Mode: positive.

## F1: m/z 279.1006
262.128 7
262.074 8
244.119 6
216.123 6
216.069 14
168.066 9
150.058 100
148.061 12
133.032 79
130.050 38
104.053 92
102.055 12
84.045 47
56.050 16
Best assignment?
Level 2: gamma-Glutamylmethionine | C10H18N2O5S | [M+H]+ | CSCCC(N=C(O)CCC(N)C(=O)O)C(=O)O. Elutes at 7.6 min.
Peak formulas, by exact mass: 56.050 = C3H6N+; 84.045 = C4H6NO+ (loss of C6H13NO4S); 102.055 = C4H8NO2+ (piece *CCC(N)C(=O)O); 104.053 = C4H10NS+ (loss of C6H9NO5); 130.050 = C5H8NO3+ (loss of C5H11NO2S); 133.032 = C5H9O2S+ (piece *C(CCSC)C(=O)O); 150.058 = C5H12NO2S+ (loss of C5H7NO3); 168.066 = C8H10NO3+ (loss of C2H9NO2S); 216.069 = C9H14NO3S+ (loss of CH5NO2)

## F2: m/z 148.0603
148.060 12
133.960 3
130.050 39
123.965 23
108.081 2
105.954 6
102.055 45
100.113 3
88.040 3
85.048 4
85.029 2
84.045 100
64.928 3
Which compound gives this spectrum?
C5H9NO4, seen as [M+H]+. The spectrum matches glutamic acid, NC(CCC(=O)O)C(=O)O (MSI level 2). Elutes at 7.6 min.
Peak formulas, by exact mass: 84.045 = C4H6NO+ (loss of CH2O2 + H2O); 85.029 = C4H5O2+ (loss of CH5NO2); 102.055 = C4H8NO2+ (loss of CH2O2); 130.050 = C5H8NO3+ (loss of H2O); 148.060 = C5H10NO4+ (precursor)

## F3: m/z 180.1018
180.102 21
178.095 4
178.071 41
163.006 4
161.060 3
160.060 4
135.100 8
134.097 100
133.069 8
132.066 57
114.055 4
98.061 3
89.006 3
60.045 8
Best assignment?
Ion C10H14NO2+, likely [M+H]+ of C10H13NO2; structure open. (p = 0.98). Elutes at 7.5 min.
Peak formulas, by exact mass: 60.045 = C2H6NO+ (loss of C8H8O); 134.097 = C9H12N+ (loss of CH2O2); 180.102 = C10H14NO2+ (precursor)
Ranked candidates for C10H13NO2 [M+H]+: N-Methylphenylalanine, CNC(Cc1ccccc1)C(=O)O 0.20; CC(N)(Cc1ccccc1)C(=O)O 0.04; none of these 0.76

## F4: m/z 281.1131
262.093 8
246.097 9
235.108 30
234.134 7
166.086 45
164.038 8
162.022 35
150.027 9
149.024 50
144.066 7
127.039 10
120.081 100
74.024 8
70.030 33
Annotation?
Ion C13H17N2O5+, likely [M+H]+ of C13H16N2O5; structure open. (p = 0.91). Elutes at 7.4 min.
Peak formulas, by exact mass: 70.030 = C3H4NO+; 74.024 = C2H4NO2+; 120.081 = C8H10N+ (loss of C5H7NO5); 127.039 = C6H7O3+ (loss of C7H10N2O2); 144.066 = C6H10NO3+ (loss of C7H7NO2); 149.024 = C8H5O3+ (loss of C5H12N2O2); 166.086 = C9H12NO2+ (loss of C4H5NO3); 235.108 = C12H15N2O3+ (loss of CH2O2)
Ranked candidates for C13H16N2O5 [M+H]+: beta-aspartyl-phenylalanine, NC(CC(=O)NC(Cc1ccccc1)C(=O)O)C(=O)O 0.25; Asp-Phe, NC(CC(=O)O)C(=O)NC(Cc1ccccc1)C(=O)O 0.16; none of these 0.59

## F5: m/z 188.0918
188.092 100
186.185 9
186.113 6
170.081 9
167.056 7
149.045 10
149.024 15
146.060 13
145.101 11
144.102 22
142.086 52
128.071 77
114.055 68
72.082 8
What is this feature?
Ion C8H14NO4+, likely [M+H]+ of C8H13NO4; structure open. (p = 0.92). Elutes at 7.5 min.
Peak formulas, by exact mass: 72.082 = C4H10N+ (loss of C4H4O4); 114.055 = C5H8NO2+ (loss of C3H6O2); 128.071 = C6H10NO2+ (loss of C2H4O2); 142.086 = C7H12NO2+ (loss of CH2O2); 144.102 = C7H14NO2+ (loss of CO2); 170.081 = C8H12NO3+ (loss of H2O); 188.092 = C8H14NO4+ (precursor)

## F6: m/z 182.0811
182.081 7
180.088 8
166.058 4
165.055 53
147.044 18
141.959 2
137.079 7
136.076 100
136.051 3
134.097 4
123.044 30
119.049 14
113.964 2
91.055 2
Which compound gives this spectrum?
[M+H]+ of Tyrosine (C9H11NO3); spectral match. NC(Cc1ccc(O)cc1)C(=O)O. Elutes at 7.7 min.
Peak formulas, by exact mass: 91.055 = C7H7+ (loss of C2H5NO3); 119.049 = C8H7O+ (loss of CH5NO2); 123.044 = C7H7O2+ (loss of C2H5NO); 136.076 = C8H10NO+ (loss of CH2O2); 147.044 = C9H7O2+ (loss of H2O + NH3); 165.055 = C9H9O3+ (loss of NH3); 182.081 = C9H12NO3+ (precursor)

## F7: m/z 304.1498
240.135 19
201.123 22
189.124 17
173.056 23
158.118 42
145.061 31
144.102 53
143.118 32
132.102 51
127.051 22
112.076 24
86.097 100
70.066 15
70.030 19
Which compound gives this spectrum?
Ion C12H22N3O6+, likely [M+H]+ of C12H21N3O6; structure open. (p = 0.93). Elutes at 7.7 min.
Peak formulas, by exact mass: 70.030 = C3H4NO+; 70.066 = C4H8N+; 86.097 = C5H12N+; 112.076 = C6H10NO+ (loss of C6H12N2O5); 127.051 = C5H7N2O2+ (loss of C7H15NO4); 132.102 = C6H14NO2+ (loss of C6H8N2O4); 143.118 = C7H15N2O+ (loss of C5H7NO5); 144.102 = C7H14NO2+ (loss of C5H8N2O4); 145.061 = C5H9N2O3+ (loss of C7H13NO3); 158.118 = C8H16NO2+ (loss of C4H6N2O4); 173.056 = C6H9N2O4+ (loss of C6H13NO2); 189.124 = C8H17N2O3+ (loss of C4H5NO3); 201.123 = C9H17N2O3+ (loss of C3H5NO3); 240.135 = C11H18N3O3+ (loss of CH2O2 + H2O)

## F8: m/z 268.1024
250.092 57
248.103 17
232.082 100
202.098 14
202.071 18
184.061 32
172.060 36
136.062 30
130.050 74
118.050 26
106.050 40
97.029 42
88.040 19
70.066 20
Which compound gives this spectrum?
Ion C9H18NO8+, likely [M+H]+ of C9H17NO8; structure open. (p = 0.97). Elutes at 7.8 min.
Peak formulas, by exact mass: 70.066 = C4H8N+ (loss of C5H10O8); 88.040 = C3H6NO2+ (loss of C6H12O6); 97.029 = C5H5O2+ (loss of C4H13NO6); 106.050 = C3H8NO3+ (loss of C6H10O5); 118.050 = C4H8NO3+ (loss of C5H10O5); 130.050 = C5H8NO3+ (loss of C4H10O5); 136.062 = C4H10NO4+ (loss of C5H8O4); 172.060 = C7H10NO4+ (loss of C2H8O4); 184.061 = C8H10NO4+ (loss of CH8O4); 202.071 = C8H12NO5+ (loss of CH6O3); 232.082 = C9H14NO6+ (loss of 2 H2O); 250.092 = C9H16NO7+ (loss of H2O)
Ranked candidates for C9H17NO8 [M+H]+: N-(1-Deoxy-1-fructosyl)serine, O=C(O)C(CO)NCC1(O)OC(CO)C(O)C1O 0.11; none of these 0.89

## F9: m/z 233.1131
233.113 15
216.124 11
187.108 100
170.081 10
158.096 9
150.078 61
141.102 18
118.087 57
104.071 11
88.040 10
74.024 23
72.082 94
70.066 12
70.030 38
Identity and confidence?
Ion C9H17N2O5+, likely [M+H]+ of C9H16N2O5; structure open. (p = 0.95). Elutes at 7.6 min.
Peak formulas, by exact mass: 70.030 = C3H4NO+ (loss of C6H13NO4); 70.066 = C4H8N+ (loss of C5H9NO5); 72.082 = C4H10N+ (loss of C5H7NO5); 74.024 = C2H4NO2+ (loss of C7H13NO3); 88.040 = C3H6NO2+ (loss of C6H11NO3); 104.071 = C4H10NO2+ (loss of C5H7NO3); 118.087 = C5H12NO2+ (loss of C4H5NO3); 141.102 = C7H13N2O+ (loss of C2H4O4); 150.078 = C5H12NO4+ (loss of C4H5NO); 170.081 = C8H12NO3+ (loss of CH5NO2); 187.108 = C8H15N2O3+ (loss of CH2O2); 233.113 = C9H17N2O5+ (precursor)
Ranked candidates for C9H16N2O5 [M+H]+: CC(C)C(NC(=O)CC(N)C(=O)O)C(=O)O 0.46; Aspartyl-Valine, CC(C)C(NC(=O)C(N)CC(=O)O)C(=O)O 0.17; none of these 0.37

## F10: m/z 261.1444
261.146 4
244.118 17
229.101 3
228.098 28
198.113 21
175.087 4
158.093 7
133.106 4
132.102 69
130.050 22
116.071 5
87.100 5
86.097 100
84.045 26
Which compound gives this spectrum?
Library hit: gamma-Glutamylleucine; C11H20N2O5; [M+H]+; CC(C)CC(NC(=O)CCC(N)C(=O)O)C(=O)O. Regioisomers cannot be ruled out by MS2. (Carboxylic acids and derivatives). Elutes at 7.5 min.
Peak formulas, by exact mass: 84.045 = C4H6NO+ (loss of C7H15NO4); 86.097 = C5H12N+ (loss of C6H9NO5); 130.050 = C5H8NO3+ (loss of C6H13NO2); 132.102 = C6H14NO2+ (loss of C5H7NO3); 198.113 = C10H16NO3+ (loss of CH5NO2); 244.118 = C11H18NO5+ (loss of NH3); 261.146 = C11H21N2O5+ (precursor)

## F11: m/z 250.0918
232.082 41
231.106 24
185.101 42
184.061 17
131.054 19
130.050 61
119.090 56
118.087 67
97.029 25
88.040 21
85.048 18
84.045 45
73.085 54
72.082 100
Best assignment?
Ion formula C9H16NO7+; adduct and structure open. Another ion of the same compound would help confirm this. (p = 0.92). Elutes at 7.8 min.
Peak formulas, by exact mass: 72.082 = C4H10N+ (loss of C5H6O7); 84.045 = C4H6NO+ (loss of C5H10O6); 88.040 = C3H6NO2+ (loss of C6H10O5); 97.029 = C5H5O2+ (loss of C4H11NO5); 118.087 = C5H12NO2+ (loss of C4H4O5); 130.050 = C5H8NO3+ (loss of C4H8O4); 184.061 = C8H10NO4+ (loss of CH6O3); 232.082 = C9H14NO6+ (loss of H2O)

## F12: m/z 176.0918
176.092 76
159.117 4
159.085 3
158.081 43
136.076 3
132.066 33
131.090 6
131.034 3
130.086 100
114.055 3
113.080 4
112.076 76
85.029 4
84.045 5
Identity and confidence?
C7H13NO4, [M+H]+, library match (level 2). SMILES CCNC(CCC(=O)O)C(=O)O. Elutes at 7.4 min.
Peak formulas, by exact mass: 84.045 = C4H6NO+ (loss of C3H8O3); 85.029 = C4H5O2+ (loss of C3H9NO2); 112.076 = C6H10NO+ (loss of CH2O2 + H2O); 130.086 = C6H12NO2+ (loss of CH2O2); 131.034 = C5H7O4+ (loss of C2H7N); 158.081 = C7H12NO3+ (loss of H2O); 176.092 = C7H14NO4+ (precursor)

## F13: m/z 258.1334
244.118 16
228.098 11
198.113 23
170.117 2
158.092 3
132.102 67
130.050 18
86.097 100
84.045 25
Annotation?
Ion formula probably C12H20NO5+. Class: Carboxylic acids and derivatives. (p = 0.86). Elutes at 7.7 min.
Peak formulas, by exact mass: 84.045 = C4H6NO+ (loss of C8H14O4); 86.097 = C5H12N+ (loss of C7H8O5); 130.050 = C5H8NO3+ (loss of C7H12O2); 132.102 = C6H14NO2+ (loss of C6H6O3); 198.113 = C10H16NO3+ (loss of C2H4O2); 244.118 = C11H18NO5+ (loss of CH2)

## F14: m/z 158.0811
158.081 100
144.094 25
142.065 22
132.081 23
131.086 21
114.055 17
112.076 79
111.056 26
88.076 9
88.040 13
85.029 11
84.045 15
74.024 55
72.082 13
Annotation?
Ion formula C7H12NO3+; adduct and structure open. (p = 1.00). Elutes at 7.7 min.
Peak formulas, by exact mass: 72.082 = C4H10N+ (loss of C3H2O3); 74.024 = C2H4NO2+ (loss of C5H8O); 84.045 = C4H6NO+ (loss of C3H6O2); 85.029 = C4H5O2+ (loss of C3H7NO); 88.040 = C3H6NO2+ (loss of C4H6O); 88.076 = C4H10NO+ (loss of C3H2O2); 112.076 = C6H10NO+ (loss of CH2O2); 114.055 = C5H8NO2+ (loss of C2H4O); 158.081 = C7H12NO3+ (precursor)
Ranked candidates for C7H13NO4 [M+H-H2O]+: 2-aminoheptanedioic acid, NC(CCCCC(=O)O)C(=O)O 0.24; none of these 0.76

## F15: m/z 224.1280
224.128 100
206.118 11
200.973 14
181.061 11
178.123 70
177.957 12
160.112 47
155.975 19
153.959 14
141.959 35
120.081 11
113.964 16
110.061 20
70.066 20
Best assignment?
Ion formula C12H18NO3+; adduct and structure open. (p = 0.99). Elutes at 7.4 min.
Peak formulas, by exact mass: 70.066 = C4H8N+ (loss of C8H10O3); 110.061 = C6H8NO+ (loss of C6H10O2); 120.081 = C8H10N+ (loss of C4H8O3); 160.112 = C11H14N+ (loss of CH2O2 + H2O); 178.123 = C11H16NO+ (loss of CH2O2); 206.118 = C12H16NO2+ (loss of H2O); 224.128 = C12H18NO3+ (precursor)

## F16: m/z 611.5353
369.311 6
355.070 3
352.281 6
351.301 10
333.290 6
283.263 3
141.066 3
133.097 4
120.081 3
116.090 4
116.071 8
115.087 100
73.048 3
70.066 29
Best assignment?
Ion C36H71N2O5+, likely [M+H]+ of C36H70N2O5; structure open. Class: Carboxylic acids and derivatives. (p = 0.98). Elutes at 7.6 min.
Peak formulas, by exact mass: 70.066 = C4H8N+; 115.087 = C5H11N2O+; 116.071 = C5H10NO2+
Ranked candidates for C36H70N2O5 [M+H]+: CCCCCCCCCCCCCC(CC(=O)NC(CCCN)C(=O)O)OC(=O)CCCCCCCCCCCC(C)C (in silico) 0.08; CC(C)CCCCCCCCCCCC(=O)OC(CCCCCCCCCCC(C)C)CC(=O)NC(CCCN)C(=O)O (in silico) 0.03; none of these 0.89

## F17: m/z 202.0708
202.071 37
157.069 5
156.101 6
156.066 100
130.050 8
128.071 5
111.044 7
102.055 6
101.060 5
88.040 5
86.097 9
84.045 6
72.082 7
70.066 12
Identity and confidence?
Ion formula C8H12NO5+; adduct and structure open. Class: Carboxylic acids and derivatives. (p = 0.98). Elutes at 7.7 min.
Peak formulas, by exact mass: 70.066 = C4H8N+ (loss of C4H4O5); 72.082 = C4H10N+ (loss of C4H2O5); 84.045 = C4H6NO+ (loss of C4H6O4); 86.097 = C5H12N+ (loss of C3O5); 88.040 = C3H6NO2+ (loss of C5H6O3); 101.060 = C5H9O2+ (loss of C3H3NO3); 102.055 = C4H8NO2+ (loss of C4H4O3); 111.044 = C6H7O2+ (loss of C2H5NO3); 128.071 = C6H10NO2+ (loss of C2H2O3); 130.050 = C5H8NO3+ (loss of C3H4O2); 156.066 = C7H10NO3+ (loss of CH2O2); 202.071 = C8H12NO5+ (precursor)

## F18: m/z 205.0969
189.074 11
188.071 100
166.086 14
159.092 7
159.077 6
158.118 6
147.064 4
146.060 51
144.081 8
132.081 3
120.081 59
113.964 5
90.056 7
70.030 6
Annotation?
Level 3: C11H12N2O2 | [M+H]+ | Tryptophan or isomer | NC(Cc1c[nH]c2ccccc12)C(=O)O Alternative with the same formula: O=C(O)CNCc1c[nH]c2ccccc12. Elutes at 7.6 min.
Peak formulas, by exact mass: 132.081 = C9H10N+ (loss of C2H3NO2); 144.081 = C10H10N+ (loss of CH3NO2); 146.060 = C9H8NO+ (loss of C2H5NO); 159.092 = C10H11N2+ (loss of CH2O2); 188.071 = C11H10NO2+ (loss of NH3)

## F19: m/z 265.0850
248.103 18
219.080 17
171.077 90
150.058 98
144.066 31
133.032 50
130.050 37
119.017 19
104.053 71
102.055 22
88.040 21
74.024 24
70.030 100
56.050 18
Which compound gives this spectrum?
Ion C9H17N2O5S+, likely [M+H]+ of C9H16N2O5S; structure open. (p = 1.00). Elutes at 7.7 min.
Peak formulas, by exact mass: 56.050 = C3H6N+; 70.030 = C3H4NO+ (loss of C6H13NO4S); 74.024 = C2H4NO2+ (loss of C7H13NO3S); 88.040 = C3H6NO2+ (loss of C6H11NO3S); 102.055 = C4H8NO2+ (loss of C5H9NO3S); 104.053 = C4H10NS+ (loss of C5H7NO5); 119.017 = C4H7O2S+ (loss of C5H10N2O3); 130.050 = C5H8NO3+ (loss of C4H9NO2S); 133.032 = C5H9O2S+ (loss of C4H8N2O3); 144.066 = C6H10NO3+ (loss of C3H7NO2S); 150.058 = C5H12NO2S+ (loss of C4H5NO3); 171.077 = C7H11N2O3+ (loss of C2H6O2S); 219.080 = C8H15N2O3S+ (loss of CH2O2)
Ranked candidates for C9H16N2O5S [M+H]+: CSCCC(NC(=O)CC(N)C(=O)O)C(=O)O 0.44; Asp-Met, CSCCC(NC(=O)C(N)CC(=O)O)C(=O)O 0.04; none of these 0.52

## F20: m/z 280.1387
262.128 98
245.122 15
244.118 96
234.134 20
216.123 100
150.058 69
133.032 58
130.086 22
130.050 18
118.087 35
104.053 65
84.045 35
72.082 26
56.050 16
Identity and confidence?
Ion C11H22NO7+, likely [M+H]+ of C11H21NO7; structure open. (p = 0.92). Elutes at 7.7 min.
Peak formulas, by exact mass: 56.050 = C3H6N+; 72.082 = C4H10N+; 84.045 = C4H6NO+ (loss of C7H16O6); 118.087 = C5H12NO2+ (loss of C6H10O5); 130.050 = C5H8NO3+ (loss of C6H14O4); 130.086 = C6H12NO2+ (loss of C5H10O5); 216.123 = C10H18NO4+ (loss of CH2O2 + H2O); 234.134 = C10H20NO5+ (loss of CH2O2); 244.118 = C11H18NO5+ (loss of 2 H2O); 262.128 = C11H20NO6+ (loss of H2O)
Ranked candidates for C11H21NO7 [M+H]+: N-(1-Deoxy-1-fructosyl)valine, CC(C)C(NCC1(O)OC(CO)C(O)C1O)C(=O)O 0.22; CC(C)C(NCC(=O)C(O)C(O)C(O)CO)C(=O)O 0.12; N-(1-deoxy-fructopyranos-1-yl)-valine betaine, CC(C)C(NCC1(O)OCC(O)C(O)C1O)C(=O)O 0.09; CC(C)C(NC(C=O)C(O)C(O)C(O)CO)C(=O)O 0.07; none of these 0.50

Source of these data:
Organism: Streptomyces nojiriensis
Acquired on: Q Exactive HF
Study design: Culture extracts of Streptomyces nojiriensis JCM 3382 were profiled by LC-MS/MS and GNPS molecular networking to detect secondary metabolites such as nojirimycin, tambromycins, setomimycin and linearmycins. The three runs are replicate extracts of one strain with no comparison groups.
This injection: genotype: wild type; genome: CP071139; strain: JCM 3382; material: culture extract
Dataset: LC-MS/MS analaysis of Streptomyces nojiriensis JCM 3382 for secondary metabolite screening
Keywords: Streptomyces nojiriensis JCM 3382, antibiotics, nojirimycin, biosynthetic gene cluster, secondary metabolism, comparative genomics
